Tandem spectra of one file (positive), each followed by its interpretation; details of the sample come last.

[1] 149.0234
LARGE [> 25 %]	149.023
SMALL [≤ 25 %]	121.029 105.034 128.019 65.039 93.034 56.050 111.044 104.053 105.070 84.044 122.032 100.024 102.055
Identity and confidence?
Composition C8H5O3+; not identified further. Confidence 1.00. It comes off at 5.8 min.
Fragment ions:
- 65.039: C5H5+
- 93.034: C6H5O+
- 105.034: C7H5O+
- 121.029: C7H5O2+
- 149.023: precursor

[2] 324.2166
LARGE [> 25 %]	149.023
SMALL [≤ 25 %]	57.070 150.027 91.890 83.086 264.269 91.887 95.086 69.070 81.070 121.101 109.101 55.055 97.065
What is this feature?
Composition C18H30NO4+; not identified further. Confidence 0.93. It comes off at 5.8 min.
Fragment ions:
- 55.055: C4H7+
- 57.070: C4H9+
- 69.070: C5H9+
- 81.070: C6H9+
- 83.086: C6H11+
- 95.086: C7H11+
- 97.065: C6H9O+
- 109.101: C8H13+
- 121.101: C9H13+
- 149.023: C8H5O3+

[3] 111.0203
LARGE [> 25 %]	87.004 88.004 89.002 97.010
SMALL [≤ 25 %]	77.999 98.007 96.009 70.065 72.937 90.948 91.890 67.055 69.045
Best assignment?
Unassigned. It comes off at 5.9 min.

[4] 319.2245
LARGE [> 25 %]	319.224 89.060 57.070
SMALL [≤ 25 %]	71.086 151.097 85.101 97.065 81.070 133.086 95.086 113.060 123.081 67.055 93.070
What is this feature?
Composition C18H32NaO3+; not identified further. Another ion of the same compound would help confirm this. Confidence 0.91. It comes off at 5.9 min.
Fragment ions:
- 57.070: C4H9+
- 67.055: C5H7+
- 71.086: C5H11+
- 81.070: C6H9+
- 85.101: C6H13+
- 93.070: C7H9+
- 95.086: C7H11+
- 97.065: C6H9O+
- 113.060: C6H9O2+
- 123.081: C8H11O+
- 319.224: precursor

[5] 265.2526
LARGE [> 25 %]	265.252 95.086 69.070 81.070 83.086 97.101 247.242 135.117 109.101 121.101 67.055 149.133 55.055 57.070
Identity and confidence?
Composition C18H33O+; not identified further. Class: Fatty Acyls. Confidence 1.00. It comes off at 5.9 min.
Fragment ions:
- 55.055: C4H7+
- 57.070: C4H9+
- 67.055: C5H7+
- 69.070: C5H9+
- 81.070: C6H9+
- 83.086: C6H11+
- 95.086: C7H11+
- 97.101: C7H13+
- 109.101: C8H13+
- 121.101: C9H13+
- 135.117: C10H15+
- 149.133: C11H17+
- 247.242: C18H31+
- 265.252: precursor

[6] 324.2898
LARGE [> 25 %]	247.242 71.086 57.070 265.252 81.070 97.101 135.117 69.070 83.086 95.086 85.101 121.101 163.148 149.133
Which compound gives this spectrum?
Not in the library, but it fragments like FA 18:1 amide offset by +42.0106 = +C2H2O. (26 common, 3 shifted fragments) That gives C20H37NO2 ([M+H]+). Treat the relationship as a lead only. It comes off at 6.0 min.
Fragment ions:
- 57.070: C4H9+
- 69.070: C5H9+
- 71.086: C5H11+
- 81.070: C6H9+
- 83.086: C6H11+
- 85.101: C6H13+
- 95.086: C7H11+
- 97.101: C7H13+
- 121.101: C9H13+
- 135.117: C10H15+
- 149.133: C11H17+
- 163.148: C12H19+
- 247.242: C18H31+
- 265.252: C18H33O+

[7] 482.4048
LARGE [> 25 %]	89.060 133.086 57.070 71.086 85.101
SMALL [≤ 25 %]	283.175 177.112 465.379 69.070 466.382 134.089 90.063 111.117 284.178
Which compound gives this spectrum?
Likely formula C25H52O7 ([M+NH4]+, ion C25H56NO7+). Class: Organooxygen compounds. Confidence 1.00. It comes off at 6.0 min.
Fragment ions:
- 57.070: C4H9+
- 69.070: C5H9+
- 71.086: C5H11+
- 85.101: C6H13+
- 283.175: C12H27O7+
- 465.379: C25H53O7+
Possible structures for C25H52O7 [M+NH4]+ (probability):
- 0.30 CCCCCCCCCCCCCOCCOCCOCCOCCOCCOCCO
- 0.11 CC(C)CCCCCCCCCCOCCOCCOCCOCCOCCOCCO
- 0.59 something else

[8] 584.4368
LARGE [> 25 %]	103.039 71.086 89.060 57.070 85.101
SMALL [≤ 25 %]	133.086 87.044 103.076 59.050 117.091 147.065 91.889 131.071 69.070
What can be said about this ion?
Likely formula C29H58O10 ([M+NH4]+, ion C29H62NO10+). Confidence 0.98. It comes off at 6.0 min.
Fragment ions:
- 57.070: C4H9+
- 59.050: C3H7O+
- 69.070: C5H9+
- 71.086: C5H11+
- 85.101: C6H13+
- 87.044: C4H7O2+
- 89.060: C4H9O2+
- 103.039: C4H7O3+
- 103.076: C5H11O2+
- 117.091: C6H13O2+
- 131.071: C6H11O3+
- 133.086: C6H13O3+
- 147.065: C6H11O4+
Possible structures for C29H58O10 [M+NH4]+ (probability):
- 0.50 CCCCCCCCCCCCCOCCOCCOCCOCCOCCOCCOCCOCC(=O)O
- 0.50 something else

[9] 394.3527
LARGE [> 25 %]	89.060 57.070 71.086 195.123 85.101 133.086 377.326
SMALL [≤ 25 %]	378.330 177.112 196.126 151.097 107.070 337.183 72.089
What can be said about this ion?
Likely formula C21H44O5 ([M+NH4]+, ion C21H48NO5+). Class: Organooxygen compounds. Confidence 0.99. It comes off at 6.0 min.
Fragment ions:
- 57.070: C4H9+
- 71.086: C5H11+
- 85.101: C6H13+
- 107.070: C4H11O3+
- 151.097: C6H15O4+
- 195.123: C8H19O5+
- 377.326: C21H45O5+
Possible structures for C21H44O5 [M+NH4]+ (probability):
- 0.30 2-[2-[2-(2-tridecoxyethoxy)ethoxy]ethoxy]ethanol, CCCCCCCCCCCCCOCCOCCOCCOCCO
- 0.05 2-[2-[2-[2-(11-methyldodecoxy)ethoxy]ethoxy]ethoxy]ethanol, CC(C)CCCCCCCCCCOCCOCCOCCOCCO
- 0.65 something else

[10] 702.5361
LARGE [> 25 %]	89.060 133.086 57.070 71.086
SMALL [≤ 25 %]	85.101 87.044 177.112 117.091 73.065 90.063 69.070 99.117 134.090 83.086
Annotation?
Likely formula C35H72O12 ([M+NH4]+, ion C35H76NO12+). Confidence 0.96. It comes off at 6.0 min.
Fragment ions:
- 57.070: C4H9+
- 71.086: C5H11+
- 73.065: C4H9O+
- 85.101: C6H13+
- 87.044: C4H7O2+
- 89.060: C4H9O2+
- 117.091: C6H13O2+
- 133.086: C6H13O3+
- 177.112: C8H17O4+
Possible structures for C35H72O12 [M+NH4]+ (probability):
- 0.30 CCCCCCCCCCCCCOCCOCCOCCOCCOCCOCCOCCOCCOCCOCCOCCO
- 0.08 CC(C)CCCCCCCCCCOCCOCCOCCOCCOCCOCCOCCOCCOCCOCCOCCO
- 0.62 something else

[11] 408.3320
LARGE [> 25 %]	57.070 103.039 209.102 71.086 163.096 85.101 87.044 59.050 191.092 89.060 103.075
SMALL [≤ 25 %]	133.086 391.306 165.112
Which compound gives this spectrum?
Likely formula C21H42O6 ([M+NH4]+, ion C21H46NO6+). Class: Carboxylic acids and derivatives. Confidence 0.97. It comes off at 6.0 min.
Fragment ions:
- 57.070: C4H9+
- 59.050: C3H7O+
- 71.086: C5H11+
- 85.101: C6H13+
- 87.044: C4H7O2+
- 103.039: C4H7O3+
- 103.075: C5H11O2+
- 163.096: C7H15O4+
- 165.112: C7H17O4+
- 191.092: C8H15O5+
- 209.102: C8H17O6+
- 391.306: C21H43O6+
Possible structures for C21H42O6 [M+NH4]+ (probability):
- 0.30 2-[2-[2-(2-tridecoxyethoxy)ethoxy]ethoxy]acetic acid, CCCCCCCCCCCCCOCCOCCOCCOCC(=O)O
- 0.70 something else

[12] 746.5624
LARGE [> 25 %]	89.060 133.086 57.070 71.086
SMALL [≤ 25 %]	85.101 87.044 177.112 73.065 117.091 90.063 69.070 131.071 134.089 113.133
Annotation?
Likely formula C37H76O13 ([M+NH4]+, ion C37H80NO13+). Class: Organooxygen compounds. Confidence 0.98. It comes off at 6.0 min.
Fragment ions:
- 57.070: C4H9+
- 71.086: C5H11+
- 73.065: C4H9O+
- 85.101: C6H13+
- 87.044: C4H7O2+
- 89.060: C4H9O2+
- 117.091: C6H13O2+
- 133.086: C6H13O3+
- 177.112: C8H17O4+
Possible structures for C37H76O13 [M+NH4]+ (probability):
- 0.30 CCCCCCCCCCCCCOCCOCCOCCOCCOCCOCCOCCOCCOCCOCCOCCOCCO
- 0.06 CC(C)CCCCCCCCCCOCCOCCOCCOCCOCCOCCOCCOCCOCCOCCOCCOCCO
- 0.64 something else

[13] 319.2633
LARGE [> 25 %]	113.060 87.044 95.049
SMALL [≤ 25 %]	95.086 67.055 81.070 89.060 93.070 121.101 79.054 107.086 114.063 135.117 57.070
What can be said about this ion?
Composition C21H35O2+; not identified further. Confidence 1.00. It comes off at 6.0 min.
Fragment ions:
- 57.070: C4H9+
- 67.055: C5H7+
- 79.054: C6H7+
- 81.070: C6H9+
- 87.044: C4H7O2+
- 93.070: C7H9+
- 95.049: C6H7O+
- 95.086: C7H11+
- 107.086: C8H11+
- 113.060: C6H9O2+
- 121.101: C9H13+
- 135.117: C10H15+

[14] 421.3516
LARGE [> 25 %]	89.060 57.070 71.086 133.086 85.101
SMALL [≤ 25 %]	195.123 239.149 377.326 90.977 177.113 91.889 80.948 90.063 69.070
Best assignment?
Likely formula C23H48O6 ([M+H]+, ion C23H49O6+). Class: Organooxygen compounds. Confidence 0.98. It comes off at 6.0 min.
Fragment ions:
- 57.070: C4H9+
- 69.070: C5H9+
- 71.086: C5H11+
- 85.101: C6H13+
- 195.123: C8H19O5+
- 239.149: C10H23O6+
- 377.326: C21H45O5+
Possible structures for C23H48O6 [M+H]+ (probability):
- 0.48 2-[2-[2-[2-(2-tridecoxyethoxy)ethoxy]ethoxy]ethoxy]ethanol, CCCCCCCCCCCCCOCCOCCOCCOCCOCCO
- 0.52 something else

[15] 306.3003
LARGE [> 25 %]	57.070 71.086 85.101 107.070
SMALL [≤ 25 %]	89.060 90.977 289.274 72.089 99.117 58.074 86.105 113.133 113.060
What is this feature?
Likely formula C17H36O3 ([M+NH4]+, ion C17H40NO3+). Class: Organooxygen compounds. Confidence 0.96. It comes off at 6.1 min.
Fragment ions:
- 57.070: C4H9+
- 71.086: C5H11+
- 85.101: C6H13+
- 99.117: C7H15+
- 107.070: C4H11O3+
- 289.274: C17H37O3+
Possible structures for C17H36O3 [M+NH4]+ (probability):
- 0.16 2-(2-tridecoxyethoxy)ethanol, CCCCCCCCCCCCCOCCOCCO
- 0.84 something else

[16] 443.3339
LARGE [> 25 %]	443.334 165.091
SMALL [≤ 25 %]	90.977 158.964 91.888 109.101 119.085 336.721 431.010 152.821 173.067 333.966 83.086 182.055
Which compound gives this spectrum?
Likely formula C23H48O6 ([M+Na]+, ion C23H48NaO6+). Class: Organooxygen compounds. Another ion of the same compound would help confirm this. Confidence 0.92. It comes off at 6.1 min.
Fragment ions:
- 109.101: C8H13+
- 119.085: C9H11+
- 165.091: C10H13O2+
- 443.334: precursor

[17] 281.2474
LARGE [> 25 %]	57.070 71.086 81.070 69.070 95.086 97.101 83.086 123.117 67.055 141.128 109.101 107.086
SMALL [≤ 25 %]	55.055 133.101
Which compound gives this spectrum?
Composition C18H33O2+; not identified further. Confidence 1.00. It comes off at 6.1 min.
Fragment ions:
- 55.055: C4H7+
- 57.070: C4H9+
- 67.055: C5H7+
- 69.070: C5H9+
- 71.086: C5H11+
- 81.070: C6H9+
- 83.086: C6H11+
- 95.086: C7H11+
- 97.101: C7H13+
- 107.086: C8H11+
- 109.101: C8H13+
- 123.117: C9H15+
- 133.101: C10H13+
- 141.128: C9H17O+

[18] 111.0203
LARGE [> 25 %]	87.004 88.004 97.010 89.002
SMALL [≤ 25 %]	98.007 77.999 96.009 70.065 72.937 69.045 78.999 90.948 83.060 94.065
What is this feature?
Unknown. It comes off at 6.1 min.

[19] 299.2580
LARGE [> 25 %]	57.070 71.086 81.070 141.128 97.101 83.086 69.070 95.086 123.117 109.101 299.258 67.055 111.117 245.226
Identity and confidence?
Composition C18H35O3+; not identified further. Class: Fatty Acyls. Confidence 1.00. It comes off at 6.1 min.
Fragment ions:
- 57.070: C4H9+
- 67.055: C5H7+
- 69.070: C5H9+
- 71.086: C5H11+
- 81.070: C6H9+
- 83.086: C6H11+
- 95.086: C7H11+
- 97.101: C7H13+
- 109.101: C8H13+
- 111.117: C8H15+
- 123.117: C9H15+
- 141.128: C9H17O+
- 245.226: C18H29+
- 299.258: precursor

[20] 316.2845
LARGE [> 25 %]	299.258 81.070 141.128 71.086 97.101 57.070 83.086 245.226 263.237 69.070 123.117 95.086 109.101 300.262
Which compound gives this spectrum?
Composition C18H38NO3+; not identified further. Class: Fatty Acyls. Confidence 1.00. It comes off at 6.1 min.
Fragment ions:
- 57.070: C4H9+
- 69.070: C5H9+
- 71.086: C5H11+
- 81.070: C6H9+
- 83.086: C6H11+
- 95.086: C7H11+
- 97.101: C7H13+
- 109.101: C8H13+
- 123.117: C9H15+
- 141.128: C9H17O+
- 245.226: C18H29+
- 263.237: C18H31O+
- 299.258: C18H35O3+

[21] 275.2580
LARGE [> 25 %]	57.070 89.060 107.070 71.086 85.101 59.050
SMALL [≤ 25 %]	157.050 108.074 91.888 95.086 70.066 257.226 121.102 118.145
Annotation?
Composition C16H35O3+; not identified further. Class: Organooxygen compounds. Confidence 1.00. It comes off at 6.1 min.
Fragment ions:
- 57.070: C4H9+
- 59.050: C3H7O+
- 71.086: C5H11+
- 85.101: C6H13+
- 95.086: C7H11+
- 107.070: C4H11O3+
- 121.102: C9H13+

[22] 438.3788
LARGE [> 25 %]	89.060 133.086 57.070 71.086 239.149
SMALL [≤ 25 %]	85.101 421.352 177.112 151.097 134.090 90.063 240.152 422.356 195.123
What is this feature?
Likely formula C23H48O6 ([M+NH4]+, ion C23H52NO6+). Class: Organooxygen compounds. Confidence 0.99. It comes off at 6.2 min.
Fragment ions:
- 57.070: C4H9+
- 71.086: C5H11+
- 85.101: C6H13+
- 151.097: C6H15O4+
- 239.149: C10H23O6+
- 421.352: C23H49O6+
Possible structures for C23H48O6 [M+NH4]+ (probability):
- 0.30 2-[2-[2-[2-(2-tridecoxyethoxy)ethoxy]ethoxy]ethoxy]ethanol, CCCCCCCCCCCCCOCCOCCOCCOCCOCCO
- 0.70 something else

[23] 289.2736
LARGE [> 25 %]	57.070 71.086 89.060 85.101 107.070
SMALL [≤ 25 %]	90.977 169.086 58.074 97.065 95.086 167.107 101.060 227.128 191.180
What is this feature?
Likely formula C17H36O3 ([M+H]+, ion C17H37O3+). Confidence 0.97. It comes off at 6.2 min.
Fragment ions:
- 57.070: C4H9+
- 71.086: C5H11+
- 85.101: C6H13+
- 95.086: C7H11+
- 97.065: C6H9O+
- 101.060: C5H9O2+
- 107.070: C4H11O3+
- 191.180: C14H23+
Possible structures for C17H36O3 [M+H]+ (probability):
- 0.27 2-(2-tridecoxyethoxy)ethanol, CCCCCCCCCCCCCOCCOCCO
- 0.73 something else

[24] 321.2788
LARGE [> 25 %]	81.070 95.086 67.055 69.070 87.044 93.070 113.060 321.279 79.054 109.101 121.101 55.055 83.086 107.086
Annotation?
Composition C21H37O2+; not identified further. Confidence 1.00. It comes off at 6.2 min.
Fragment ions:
- 55.055: C4H7+
- 67.055: C5H7+
- 69.070: C5H9+
- 79.054: C6H7+
- 81.070: C6H9+
- 83.086: C6H11+
- 87.044: C4H7O2+
- 93.070: C7H9+
- 95.086: C7H11+
- 107.086: C8H11+
- 109.101: C8H13+
- 113.060: C6H9O2+
- 121.101: C9H13+
- 321.279: precursor

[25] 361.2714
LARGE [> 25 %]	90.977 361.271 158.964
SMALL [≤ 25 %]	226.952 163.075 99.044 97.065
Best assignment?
Unassigned. It comes off at 6.2 min.

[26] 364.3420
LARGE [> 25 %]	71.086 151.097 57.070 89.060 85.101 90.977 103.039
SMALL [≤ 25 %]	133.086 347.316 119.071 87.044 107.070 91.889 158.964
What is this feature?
Likely formula C20H42O4 ([M+NH4]+, ion C20H46NO4+). Confidence 0.97. It comes off at 6.3 min.
Fragment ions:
- 57.070: C4H9+
- 71.086: C5H11+
- 85.101: C6H13+
- 87.044: C4H7O2+
- 103.039: C4H7O3+
- 107.070: C4H11O3+
- 119.071: C5H11O3+
- 151.097: C6H15O4+
- 347.316: C20H43O4+
Possible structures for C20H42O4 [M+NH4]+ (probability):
- 0.44 2-[2-(2-tetradecoxyethoxy)ethoxy]ethanol, CCCCCCCCCCCCCCOCCOCCOCCO
- 0.56 something else

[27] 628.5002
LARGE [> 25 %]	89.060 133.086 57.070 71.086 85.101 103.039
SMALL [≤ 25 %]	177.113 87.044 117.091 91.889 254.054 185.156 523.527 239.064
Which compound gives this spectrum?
Likely formula C32H66O10 ([M+NH4]+, ion C32H70NO10+). Class: Organooxygen compounds. Confidence 0.93. It comes off at 6.3 min.
Fragment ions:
- 57.070: C4H9+
- 71.086: C5H11+
- 85.101: C6H13+
- 87.044: C4H7O2+
- 89.060: C4H9O2+
- 103.039: C4H7O3+
- 117.091: C6H13O2+
- 133.086: C6H13O3+
- 177.113: C8H17O4+
Possible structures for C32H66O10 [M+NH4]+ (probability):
- 0.50 CCCCCCCCCCCCCCOCCOCCOCCOCCOCCOCCOCCOCCOCCO
- 0.50 something else

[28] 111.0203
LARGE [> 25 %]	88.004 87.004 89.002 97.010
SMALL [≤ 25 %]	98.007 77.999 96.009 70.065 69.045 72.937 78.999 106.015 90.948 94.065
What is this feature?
No confident match or formula. It comes off at 6.3 min.

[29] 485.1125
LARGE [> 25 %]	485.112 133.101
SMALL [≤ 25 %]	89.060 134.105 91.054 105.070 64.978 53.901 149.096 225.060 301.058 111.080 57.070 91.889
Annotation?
Composition C23H21F3N2NaO3S+; not identified further. Another ion of the same compound would help confirm this. Confidence 0.95. It comes off at 6.4 min.
Fragment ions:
- 91.054: C7H7+
- 105.070: C8H9+
- 133.101: C10H13+
- 149.096: C10H13O+
- 225.060: C9H9F3N2Na+
- 485.112: precursor

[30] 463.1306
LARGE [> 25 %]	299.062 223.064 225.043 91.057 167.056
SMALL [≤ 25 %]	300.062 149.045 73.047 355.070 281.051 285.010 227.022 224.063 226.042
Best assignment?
C23H25F3N2O5S, [M+H-2H2O]+, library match (level 2). SMILES CC1CN(c2ccc(OC(F)(F)F)cc2)CC(C)N1S(=O)(=O)c1cccc2c1CC(C(=O)O)C2. It comes off at 6.4 min.
Fragment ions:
- 91.057: C4H11S+
- 299.062: C16H13NO3S+•
- 355.070: C19H10F3N2O2+

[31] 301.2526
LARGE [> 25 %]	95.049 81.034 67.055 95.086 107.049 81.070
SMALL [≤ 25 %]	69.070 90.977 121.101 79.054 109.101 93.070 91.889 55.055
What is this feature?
Composition C21H33O+; not identified further. Confidence 0.99. It comes off at 6.5 min.
Fragment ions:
- 55.055: C4H7+
- 67.055: C5H7+
- 69.070: C5H9+
- 79.054: C6H7+
- 81.034: C5H5O+
- 81.070: C6H9+
- 93.070: C7H9+
- 95.049: C6H7O+
- 95.086: C7H11+
- 107.049: C7H7O+
- 109.101: C8H13+
- 121.101: C9H13+
Possible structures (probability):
- 0.44 2-[(1E,8Z,11Z)-heptadeca-1,8,11-trienyl]furan, CCCCCC=CCC=CCCCCCC=Cc1ccco1 as [M+H]+
- 0.09 1,4-Epoxy-16-hydroxyheneicos-1,3,12,14-tetraene, CCCCCC(O)C=CC=CCCCCCCCc1ccco1 as [M+H-H2O]+
- 0.47 something else

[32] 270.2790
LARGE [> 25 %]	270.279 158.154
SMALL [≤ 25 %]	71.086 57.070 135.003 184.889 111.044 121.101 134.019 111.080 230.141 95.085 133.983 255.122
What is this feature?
Likely formula C17H35NO ([M+H]+, ion C17H36NO+). Confidence 0.91. It comes off at 6.7 min.
Fragment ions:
- 57.070: C4H9+
- 71.086: C5H11+
- 95.085: C7H11+
- 111.080: C7H11O+
- 121.101: C9H13+
- 158.154: C9H20NO+
- 270.279: precursor
Possible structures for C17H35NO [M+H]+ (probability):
- 0.14 N-octylnonanamide, CCCCCCCCNC(=O)CCCCCCCC
- 0.12 N,N-bis(2-ethylhexyl)formamide, CCCCC(CC)CN(C=O)CC(CC)CCCC
- 0.04 N,N-dioctylformamide, CCCCCCCCN(C=O)CCCCCCCC
- 0.04 7-methyl-N-octyloctanamide, CCCCCCCCNC(=O)CCCCCC(C)C
- 0.66 something else

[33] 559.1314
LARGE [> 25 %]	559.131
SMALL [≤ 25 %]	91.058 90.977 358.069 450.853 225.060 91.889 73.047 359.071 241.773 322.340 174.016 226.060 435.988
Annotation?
Unassigned. It comes off at 6.9 min.
